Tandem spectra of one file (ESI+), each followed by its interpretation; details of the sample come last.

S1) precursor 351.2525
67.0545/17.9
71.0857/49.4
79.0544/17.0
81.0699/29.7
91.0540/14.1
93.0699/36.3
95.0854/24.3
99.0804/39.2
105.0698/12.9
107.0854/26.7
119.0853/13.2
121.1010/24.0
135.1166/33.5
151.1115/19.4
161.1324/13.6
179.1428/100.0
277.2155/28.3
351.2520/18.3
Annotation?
The ion is C21H35O4+. Retention time: 363 s.
Fragment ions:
- m/z 67.0545 C5H7+
- m/z 71.0857 C5H11+
- m/z 79.0544 C6H7+
- m/z 81.0699 C6H9+
- m/z 91.0540 C7H7+
- m/z 93.0699 C7H9+
- m/z 95.0854 C7H11+
- m/z 99.0804 C6H11O+
- m/z 105.0698 C8H9+
- m/z 107.0854 C8H11+
- m/z 119.0853 C9H11+
- m/z 121.1010 C9H13+
- m/z 135.1166 C10H15+
- m/z 151.1115 C10H15O+
- m/z 161.1324 C12H17+
- m/z 179.1428 C12H19O+
- m/z 277.2155 C18H29O2+ loss of C3H6O2
- m/z 351.2520 C21H35O4+ (precursor)

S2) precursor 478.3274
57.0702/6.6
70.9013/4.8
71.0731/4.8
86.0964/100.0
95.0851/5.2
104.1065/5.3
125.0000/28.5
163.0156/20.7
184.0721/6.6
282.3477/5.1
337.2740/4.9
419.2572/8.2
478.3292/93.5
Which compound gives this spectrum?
The ion is C24H49NO6P+. Likely class: Glycerophospholipids. Retention time: 367 s.
Fragment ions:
- m/z 57.0702 C4H9+
- m/z 86.0964 C5H12N+
- m/z 95.0851 C7H11+
- m/z 104.1065 C5H14NO+
- m/z 125.0000 C2H6O4P+
- m/z 163.0156 C5H8O4P+
- m/z 337.2740 C21H37O3+
- m/z 478.3292 C24H49NO6P+ (precursor)

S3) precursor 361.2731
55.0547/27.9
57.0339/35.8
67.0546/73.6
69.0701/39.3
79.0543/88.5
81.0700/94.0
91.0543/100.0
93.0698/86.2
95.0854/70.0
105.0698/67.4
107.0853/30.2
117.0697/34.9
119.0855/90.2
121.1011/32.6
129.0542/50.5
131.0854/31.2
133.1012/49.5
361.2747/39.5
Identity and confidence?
The ion is C23H37O3+. Likely class: Fatty Acyls. Retention time: 355 s.
Fragment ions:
- m/z 55.0547 C4H7+
- m/z 57.0339 C3H5O+
- m/z 67.0546 C5H7+
- m/z 69.0701 C5H9+
- m/z 79.0543 C6H7+
- m/z 81.0700 C6H9+
- m/z 91.0543 C7H7+
- m/z 93.0698 C7H9+
- m/z 95.0854 C7H11+
- m/z 105.0698 C8H9+
- m/z 107.0853 C8H11+
- m/z 117.0697 C9H9+
- m/z 119.0855 C9H11+
- m/z 121.1011 C9H13+
- m/z 129.0542 C6H9O3+
- m/z 131.0854 C10H11+
- m/z 133.1012 C10H13+
- m/z 361.2747 C23H37O3+ (precursor)

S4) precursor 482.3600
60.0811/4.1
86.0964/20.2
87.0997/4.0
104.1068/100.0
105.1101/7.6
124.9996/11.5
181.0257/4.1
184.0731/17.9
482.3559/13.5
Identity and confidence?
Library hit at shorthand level: LPC O-16:0 | C24H52NO6P | [M+H]+. Belongs to ether lysophosphatidylcholine. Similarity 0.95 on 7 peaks. Retention time: 383 s.
Fragment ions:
- m/z 60.0811 C3H10N+
- m/z 86.0964 C5H12N+
- m/z 104.1068 C5H14NO+
- m/z 124.9996 C2H6O4P+
- m/z 184.0731 C5H15NO4P+
- m/z 482.3559 C24H53NO6P+ (precursor)

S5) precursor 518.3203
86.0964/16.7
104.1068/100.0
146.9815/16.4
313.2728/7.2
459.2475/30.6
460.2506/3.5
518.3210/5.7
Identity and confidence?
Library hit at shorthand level: LPC 16:0 | C24H50NO7P | [M+Na]+. (lysophosphatidylcholine). Retention time: 373 s.
Fragment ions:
- m/z 86.0964 C5H12N+
- m/z 104.1068 C5H14NO+
- m/z 146.9815 C2H5NaO4P+
- m/z 313.2728 C19H37O3+
- m/z 459.2475 C21H41NaO7P+ loss of C3H9N
- m/z 518.3210 C24H50NNaO7P+ (precursor)

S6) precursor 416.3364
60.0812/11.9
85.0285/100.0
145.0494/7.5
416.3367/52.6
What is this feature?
CAR 16:0;O, C23H45NO5, [M+H]+; acylcarnitine by its class-specific fragments. Retention time: 357 s.
Fragment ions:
- m/z 60.0812 C3H10N+
- m/z 85.0285 C4H5O2+
- m/z 145.0494 C6H9O4+
- m/z 416.3367 C23H46NO5+ (precursor)

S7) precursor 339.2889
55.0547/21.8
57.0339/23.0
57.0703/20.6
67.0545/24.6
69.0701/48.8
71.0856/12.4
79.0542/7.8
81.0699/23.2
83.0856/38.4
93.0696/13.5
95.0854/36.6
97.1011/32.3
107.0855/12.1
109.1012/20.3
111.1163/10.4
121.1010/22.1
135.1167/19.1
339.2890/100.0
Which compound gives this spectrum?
The ion is C21H39O3+. Likely class: Glycerolipids. Retention time: 375 s.
Fragment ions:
- m/z 55.0547 C4H7+
- m/z 57.0339 C3H5O+
- m/z 57.0703 C4H9+
- m/z 67.0545 C5H7+
- m/z 69.0701 C5H9+
- m/z 71.0856 C5H11+
- m/z 79.0542 C6H7+
- m/z 81.0699 C6H9+
- m/z 83.0856 C6H11+
- m/z 93.0696 C7H9+
- m/z 95.0854 C7H11+
- m/z 97.1011 C7H13+
- m/z 107.0855 C8H11+
- m/z 109.1012 C8H13+
- m/z 111.1163 C8H15+
- m/z 121.1010 C9H13+
- m/z 135.1167 C10H15+
- m/z 339.2890 C21H39O3+ (precursor)

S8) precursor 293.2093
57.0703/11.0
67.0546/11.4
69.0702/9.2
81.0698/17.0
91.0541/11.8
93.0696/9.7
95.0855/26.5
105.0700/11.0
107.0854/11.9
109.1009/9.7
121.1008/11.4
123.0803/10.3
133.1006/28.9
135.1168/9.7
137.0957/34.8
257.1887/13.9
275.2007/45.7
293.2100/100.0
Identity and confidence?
Level 4: C18H29O3+. Retention time: 383 s.
Fragment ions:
- m/z 57.0703 C4H9+
- m/z 67.0546 C5H7+
- m/z 69.0702 C5H9+
- m/z 81.0698 C6H9+
- m/z 91.0541 C7H7+
- m/z 93.0696 C7H9+
- m/z 95.0855 C7H11+
- m/z 105.0700 C8H9+
- m/z 107.0854 C8H11+
- m/z 109.1009 C8H13+
- m/z 121.1008 C9H13+
- m/z 123.0803 C8H11O+
- m/z 133.1006 C10H13+
- m/z 135.1168 C10H15+
- m/z 137.0957 C9H13O+
- m/z 257.1887 C18H25O+ loss of 2 H2O
- m/z 275.2007 C18H27O2+ loss of H2O
- m/z 293.2100 C18H29O3+ (precursor)

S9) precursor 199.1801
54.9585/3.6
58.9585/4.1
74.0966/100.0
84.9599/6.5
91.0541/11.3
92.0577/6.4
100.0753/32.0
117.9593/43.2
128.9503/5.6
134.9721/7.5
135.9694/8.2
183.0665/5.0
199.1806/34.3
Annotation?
C11H23N2O+; most likely C11H22N2O as [M+H]+. No structure assigned. Likely class: Organic carbonic acids and derivatives. Retention time: 370 s.
Fragment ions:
- m/z 74.0966 C4H12N+
- m/z 91.0541 C7H7+
- m/z 100.0753 C5H10NO+ loss of C6H13N
- m/z 199.1806 C11H23N2O+ (precursor)
Ranked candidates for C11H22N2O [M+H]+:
- 3-cyclohexyl-1,1-diethylurea, CCN(CC)C(=O)NC1CCCCC1: 0.38
- other: 0.62

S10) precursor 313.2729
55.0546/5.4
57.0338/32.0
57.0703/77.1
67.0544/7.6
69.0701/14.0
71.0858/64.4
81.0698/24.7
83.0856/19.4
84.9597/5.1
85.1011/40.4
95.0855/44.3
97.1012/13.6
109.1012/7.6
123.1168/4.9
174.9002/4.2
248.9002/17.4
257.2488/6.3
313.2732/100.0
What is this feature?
The ion is C19H37O3+. Likely class: Glycerolipids. May be an in-source fragment. Retention time: 364 s.
Fragment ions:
- m/z 55.0546 C4H7+
- m/z 57.0338 C3H5O+
- m/z 57.0703 C4H9+
- m/z 67.0544 C5H7+
- m/z 69.0701 C5H9+
- m/z 71.0858 C5H11+
- m/z 81.0698 C6H9+
- m/z 83.0856 C6H11+
- m/z 85.1011 C6H13+
- m/z 95.0855 C7H11+
- m/z 97.1012 C7H13+
- m/z 109.1012 C8H13+
- m/z 123.1168 C9H15+
- m/z 313.2732 C19H37O3+ (precursor)

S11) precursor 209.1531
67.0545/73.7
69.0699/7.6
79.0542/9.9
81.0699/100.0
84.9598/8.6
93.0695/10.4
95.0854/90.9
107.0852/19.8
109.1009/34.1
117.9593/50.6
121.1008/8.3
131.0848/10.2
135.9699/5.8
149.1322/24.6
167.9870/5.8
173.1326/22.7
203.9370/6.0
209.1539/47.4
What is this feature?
The ion is C13H21O2+. Retention time: 380 s.
Fragment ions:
- m/z 67.0545 C5H7+
- m/z 69.0699 C5H9+
- m/z 79.0542 C6H7+
- m/z 81.0699 C6H9+
- m/z 93.0695 C7H9+
- m/z 95.0854 C7H11+
- m/z 107.0852 C8H11+
- m/z 109.1009 C8H13+
- m/z 121.1008 C9H13+ loss of C4H8O2
- m/z 131.0848 C10H11+ loss of C3H10O2
- m/z 149.1322 C11H17+ loss of C2H4O2
- m/z 173.1326 C13H17+ loss of 2 H2O
- m/z 209.1539 C13H21O2+ (precursor)

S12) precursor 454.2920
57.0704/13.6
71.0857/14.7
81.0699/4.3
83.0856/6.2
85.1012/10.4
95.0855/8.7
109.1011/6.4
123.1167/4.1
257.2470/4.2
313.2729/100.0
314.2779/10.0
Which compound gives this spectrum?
lysophosphatidylethanolamine; LPE 16:0; C21H44NO7P; [M+H]+. Retention time: 364 s.
Fragment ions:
- m/z 57.0704 C4H9+
- m/z 71.0857 C5H11+
- m/z 81.0699 C6H9+
- m/z 83.0856 C6H11+
- m/z 85.1012 C6H13+
- m/z 95.0855 C7H11+
- m/z 109.1011 C8H13+
- m/z 123.1167 C9H15+
- m/z 257.2470 C16H33O2+
- m/z 313.2729 C19H37O3+

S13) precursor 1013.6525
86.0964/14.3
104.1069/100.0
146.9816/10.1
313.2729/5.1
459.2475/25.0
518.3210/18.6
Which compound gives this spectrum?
The ion is C48H100N2NaO14P2+. Likely class: Glycerophospholipids. Retention time: 374 s.
Fragment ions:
- m/z 86.0964 C5H12N+
- m/z 104.1069 C5H14NO+
- m/z 146.9816 C2H5NaO4P+
- m/z 518.3210 C24H50NNaO7P+

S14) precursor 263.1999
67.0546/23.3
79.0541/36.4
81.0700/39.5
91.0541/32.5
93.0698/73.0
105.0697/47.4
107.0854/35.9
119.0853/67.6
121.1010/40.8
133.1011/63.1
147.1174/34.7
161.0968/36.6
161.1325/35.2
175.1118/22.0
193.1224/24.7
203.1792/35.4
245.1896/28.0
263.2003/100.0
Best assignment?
The ion is C17H27O2+. Retention time: 348 s.
Fragment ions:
- m/z 67.0546 C5H7+
- m/z 79.0541 C6H7+
- m/z 81.0700 C6H9+
- m/z 91.0541 C7H7+
- m/z 93.0698 C7H9+
- m/z 105.0697 C8H9+
- m/z 107.0854 C8H11+
- m/z 119.0853 C9H11+
- m/z 121.1010 C9H13+
- m/z 133.1011 C10H13+
- m/z 147.1174 C11H15+
- m/z 161.0968 C11H13O+
- m/z 161.1325 C12H17+
- m/z 175.1118 C12H15O+ loss of C5H12O
- m/z 193.1224 C12H17O2+ loss of C5H10
- m/z 203.1792 C15H23+ loss of C2H4O2
- m/z 245.1896 C17H25O+ loss of H2O
- m/z 263.2003 C17H27O2+ (precursor)

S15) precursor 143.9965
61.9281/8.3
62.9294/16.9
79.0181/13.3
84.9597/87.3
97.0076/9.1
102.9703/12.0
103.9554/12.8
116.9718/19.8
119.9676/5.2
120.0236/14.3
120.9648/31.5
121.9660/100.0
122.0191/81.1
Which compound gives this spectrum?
No annotation. Retention time: 378 s.

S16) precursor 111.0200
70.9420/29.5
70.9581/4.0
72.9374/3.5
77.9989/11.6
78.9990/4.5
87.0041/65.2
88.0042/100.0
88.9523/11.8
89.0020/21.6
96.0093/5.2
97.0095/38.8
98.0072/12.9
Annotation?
Not annotated. Retention time: 347 s.

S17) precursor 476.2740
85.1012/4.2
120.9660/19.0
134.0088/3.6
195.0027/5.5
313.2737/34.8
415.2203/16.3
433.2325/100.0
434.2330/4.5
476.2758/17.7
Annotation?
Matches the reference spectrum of LPE 16:0: C21H44NO7P, ion [M+Na]+. Class: lysophosphatidylethanolamine. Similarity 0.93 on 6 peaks. Retention time: 371 s.
Fragment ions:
- m/z 85.1012 C6H13+
- m/z 195.0027 C3H9NaO6P+
- m/z 313.2737 C19H37O3+
- m/z 415.2203 C19H37NaO6P+ loss of C2H7NO
- m/z 433.2325 C19H39NaO7P+ loss of C2H5N
- m/z 476.2758 C21H44NNaO7P+ (precursor)

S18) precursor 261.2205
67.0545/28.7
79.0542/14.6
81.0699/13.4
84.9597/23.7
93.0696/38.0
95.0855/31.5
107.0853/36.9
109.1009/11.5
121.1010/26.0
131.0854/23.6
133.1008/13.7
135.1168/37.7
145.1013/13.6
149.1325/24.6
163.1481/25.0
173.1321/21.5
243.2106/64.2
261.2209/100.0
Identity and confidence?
The ion is C18H29O+. Likely class: Fatty Acyls. Retention time: 379 s.
Fragment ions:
- m/z 67.0545 C5H7+
- m/z 79.0542 C6H7+
- m/z 81.0699 C6H9+
- m/z 93.0696 C7H9+
- m/z 95.0855 C7H11+
- m/z 107.0853 C8H11+
- m/z 109.1009 C8H13+
- m/z 121.1010 C9H13+
- m/z 131.0854 C10H11+
- m/z 133.1008 C10H13+
- m/z 135.1168 C10H15+
- m/z 145.1013 C11H13+
- m/z 149.1325 C11H17+
- m/z 163.1481 C12H19+ loss of C6H10O
- m/z 173.1321 C13H17+ loss of C5H12O
- m/z 243.2106 C18H27+ loss of H2O
- m/z 261.2209 C18H29O+ (precursor)

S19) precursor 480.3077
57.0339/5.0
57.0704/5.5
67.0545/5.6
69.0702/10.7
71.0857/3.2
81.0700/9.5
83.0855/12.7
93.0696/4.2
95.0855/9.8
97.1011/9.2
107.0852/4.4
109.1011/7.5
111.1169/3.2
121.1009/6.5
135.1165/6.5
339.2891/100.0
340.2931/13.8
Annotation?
Lipid: LPE 18:1 (C23H46NO7P, [M+H]+). Double-bond position and branching are not determined. Retention time: 375 s.
Fragment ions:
- m/z 57.0339 C3H5O+
- m/z 57.0704 C4H9+
- m/z 67.0545 C5H7+
- m/z 69.0702 C5H9+
- m/z 81.0700 C6H9+
- m/z 83.0855 C6H11+
- m/z 93.0696 C7H9+
- m/z 95.0855 C7H11+
- m/z 97.1011 C7H13+
- m/z 107.0852 C8H11+
- m/z 109.1011 C8H13+
- m/z 121.1009 C9H13+
- m/z 135.1165 C10H15+
- m/z 339.2891 C21H39O3+

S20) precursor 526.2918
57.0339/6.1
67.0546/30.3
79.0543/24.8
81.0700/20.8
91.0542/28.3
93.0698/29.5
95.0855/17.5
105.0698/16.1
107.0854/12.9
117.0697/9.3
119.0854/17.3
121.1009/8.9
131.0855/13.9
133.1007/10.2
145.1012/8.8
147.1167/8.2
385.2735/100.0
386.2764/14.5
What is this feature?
Level 3: LPE 22:6 | C27H44NO7P | [M+H]+. Retention time: 356 s.
Fragment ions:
- m/z 57.0339 C3H5O+
- m/z 67.0546 C5H7+
- m/z 79.0543 C6H7+
- m/z 81.0700 C6H9+
- m/z 91.0542 C7H7+
- m/z 93.0698 C7H9+
- m/z 95.0855 C7H11+
- m/z 105.0698 C8H9+
- m/z 107.0854 C8H11+
- m/z 117.0697 C9H9+
- m/z 119.0854 C9H11+
- m/z 121.1009 C9H13+
- m/z 131.0855 C10H11+
- m/z 133.1007 C10H13+
- m/z 145.1012 C11H13+
- m/z 147.1167 C11H15+
- m/z 385.2735 C25H37O3+

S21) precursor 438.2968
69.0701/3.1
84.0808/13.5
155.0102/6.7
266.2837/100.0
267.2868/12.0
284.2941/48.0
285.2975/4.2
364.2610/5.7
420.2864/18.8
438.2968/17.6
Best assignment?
C21H44NO6P, seen as [M+H]+: LPE O-16:1. Class: ether lysophosphatidylethanolamine. Retention time: 382 s.
Fragment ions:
- m/z 84.0808 C5H10N+
- m/z 155.0102 C3H8O5P+
- m/z 266.2837 C18H36N+
- m/z 284.2941 C18H38NO+
- m/z 364.2610 C18H39NO4P+ loss of C3H6O2
- m/z 420.2864 C21H43NO5P+ loss of H2O
- m/z 438.2968 C21H45NO6P+ (precursor)

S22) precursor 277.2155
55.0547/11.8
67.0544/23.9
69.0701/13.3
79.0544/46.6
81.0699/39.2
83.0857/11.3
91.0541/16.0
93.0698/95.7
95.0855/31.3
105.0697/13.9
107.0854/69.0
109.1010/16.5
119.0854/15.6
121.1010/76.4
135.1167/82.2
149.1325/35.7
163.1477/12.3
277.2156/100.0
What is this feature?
The ion is C18H29O2+. Likely class: Fatty Acyls. Retention time: 358 s.
Fragment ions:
- m/z 55.0547 C4H7+
- m/z 67.0544 C5H7+
- m/z 69.0701 C5H9+
- m/z 79.0544 C6H7+
- m/z 81.0699 C6H9+
- m/z 83.0857 C6H11+
- m/z 91.0541 C7H7+
- m/z 93.0698 C7H9+
- m/z 95.0855 C7H11+
- m/z 105.0697 C8H9+
- m/z 107.0854 C8H11+
- m/z 109.1010 C8H13+
- m/z 119.0854 C9H11+
- m/z 121.1010 C9H13+
- m/z 135.1167 C10H15+
- m/z 149.1325 C11H17+
- m/z 163.1477 C12H19+
- m/z 277.2156 C18H29O2+ (precursor)

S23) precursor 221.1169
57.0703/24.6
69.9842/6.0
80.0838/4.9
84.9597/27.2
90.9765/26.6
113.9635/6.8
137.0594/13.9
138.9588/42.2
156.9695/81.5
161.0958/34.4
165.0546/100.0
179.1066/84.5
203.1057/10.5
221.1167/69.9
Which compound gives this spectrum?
The ion is C13H17O3+. Retention time: 385 s.
Fragment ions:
- m/z 57.0703 C4H9+
- m/z 137.0594 C8H9O2+ loss of C5H8O
- m/z 161.0958 C11H13O+ loss of C2H4O2
- m/z 165.0546 C9H9O3+ loss of C4H8
- m/z 179.1066 C11H15O2+ loss of C2H2O
- m/z 203.1057 C13H15O2+ loss of H2O
- m/z 221.1167 C13H17O3+ (precursor)
Ranked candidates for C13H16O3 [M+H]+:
- 1-(5-Acetyl-2-hydroxyphenyl)-3-methylbutan-1-one, CC(=O)c1ccc(O)c(C(=O)CC(C)C)c1: 0.12
- other: 0.88

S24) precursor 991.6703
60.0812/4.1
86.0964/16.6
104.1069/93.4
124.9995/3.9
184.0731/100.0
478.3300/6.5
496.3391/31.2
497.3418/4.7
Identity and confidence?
The ion is C48H101N2O14P2+. Likely class: Glycerophospholipids. Retention time: 374 s.
Fragment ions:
- m/z 60.0812 C3H10N+
- m/z 86.0964 C5H12N+
- m/z 104.1069 C5H14NO+
- m/z 184.0731 C5H15NO4P+
- m/z 496.3391 C24H51NO7P+

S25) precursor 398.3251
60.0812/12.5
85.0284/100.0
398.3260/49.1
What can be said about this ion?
Fragments are those of a acylcarnitine. Mass fits CAR 16:1, C23H43NO4, as [M+H]+. Retention time: 374 s.
Fragment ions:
- m/z 60.0812 C3H10N+
- m/z 85.0284 C4H5O2+
- m/z 398.3260 C23H44NO4+ (precursor)

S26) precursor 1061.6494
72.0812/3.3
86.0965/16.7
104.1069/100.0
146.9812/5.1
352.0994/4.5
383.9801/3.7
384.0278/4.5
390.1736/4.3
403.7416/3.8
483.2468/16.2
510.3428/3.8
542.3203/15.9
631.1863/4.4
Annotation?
The ion is C52H100N2NaO14P2+. Likely class: Glycerophospholipids. Retention time: 362 s.
Fragment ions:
- m/z 86.0965 C5H12N+
- m/z 104.1069 C5H14NO+
- m/z 146.9812 C2H5NaO4P+

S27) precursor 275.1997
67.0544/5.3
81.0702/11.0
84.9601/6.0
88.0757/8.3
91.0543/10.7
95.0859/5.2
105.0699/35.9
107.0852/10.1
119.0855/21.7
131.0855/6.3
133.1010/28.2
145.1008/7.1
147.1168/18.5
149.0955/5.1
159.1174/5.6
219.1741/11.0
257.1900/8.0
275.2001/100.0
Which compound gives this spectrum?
The ion is C18H27O2+. Likely class: Fatty Acyls. Retention time: 369 s.
Fragment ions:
- m/z 67.0544 C5H7+
- m/z 81.0702 C6H9+
- m/z 91.0543 C7H7+
- m/z 95.0859 C7H11+
- m/z 105.0699 C8H9+
- m/z 107.0852 C8H11+
- m/z 119.0855 C9H11+
- m/z 131.0855 C10H11+
- m/z 133.1010 C10H13+
- m/z 145.1008 C11H13+
- m/z 147.1168 C11H15+
- m/z 149.0955 C10H13O+
- m/z 159.1174 C12H15+
- m/z 219.1741 C15H23O+ loss of C3H4O
- m/z 257.1900 C18H25O+ loss of H2O
- m/z 275.2001 C18H27O2+ (precursor)

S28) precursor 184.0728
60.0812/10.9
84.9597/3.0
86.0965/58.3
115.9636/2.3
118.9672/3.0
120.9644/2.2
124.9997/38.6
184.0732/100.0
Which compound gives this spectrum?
The ion is C5H15NO4P+. Retention time: 361 s.
Fragment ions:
- m/z 60.0812 C3H10N+
- m/z 86.0965 C5H12N+ loss of H3PO4
- m/z 124.9997 C2H6O4P+ loss of C3H9N
- m/z 184.0732 C5H15NO4P+ (precursor)

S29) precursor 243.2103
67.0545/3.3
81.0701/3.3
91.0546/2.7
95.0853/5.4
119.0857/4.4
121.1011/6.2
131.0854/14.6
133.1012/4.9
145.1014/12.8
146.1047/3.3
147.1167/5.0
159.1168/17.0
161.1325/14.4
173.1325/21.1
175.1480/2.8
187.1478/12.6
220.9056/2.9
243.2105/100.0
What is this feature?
The ion is C18H27+. Retention time: 354 s.
Fragment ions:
- m/z 67.0545 C5H7+
- m/z 81.0701 C6H9+
- m/z 91.0546 C7H7+
- m/z 95.0853 C7H11+
- m/z 119.0857 C9H11+
- m/z 121.1011 C9H13+
- m/z 131.0854 C10H11+
- m/z 133.1012 C10H13+
- m/z 145.1014 C11H13+ loss of C7H14
- m/z 147.1167 C11H15+ loss of C7H12
- m/z 159.1168 C12H15+ loss of C6H12
- m/z 161.1325 C12H17+ loss of C6H10
- m/z 173.1325 C13H17+ loss of C5H10
- m/z 175.1480 C13H19+ loss of C5H8
- m/z 187.1478 C14H19+ loss of C4H8
- m/z 243.2105 C18H27+ (precursor)
Ranked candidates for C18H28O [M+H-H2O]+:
- CCC=CCC=CCC=CC=CC(O)CC=CCC (in silico): 0.04
- CCC=CCC=CC=CC(O)CC=CCC=CCC (in silico): 0.03
- CCC=CCC=CCC=CCC=CC=CC(O)CC (in silico): 0.03
- other: 0.90

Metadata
Species: Mus musculus
Mass spectrometer: Q Exactive
Preparation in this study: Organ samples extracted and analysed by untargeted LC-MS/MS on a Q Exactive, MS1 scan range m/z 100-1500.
This injection: material: trachea; sex: female
Title: ABX 3D Mouse Plates 22-28
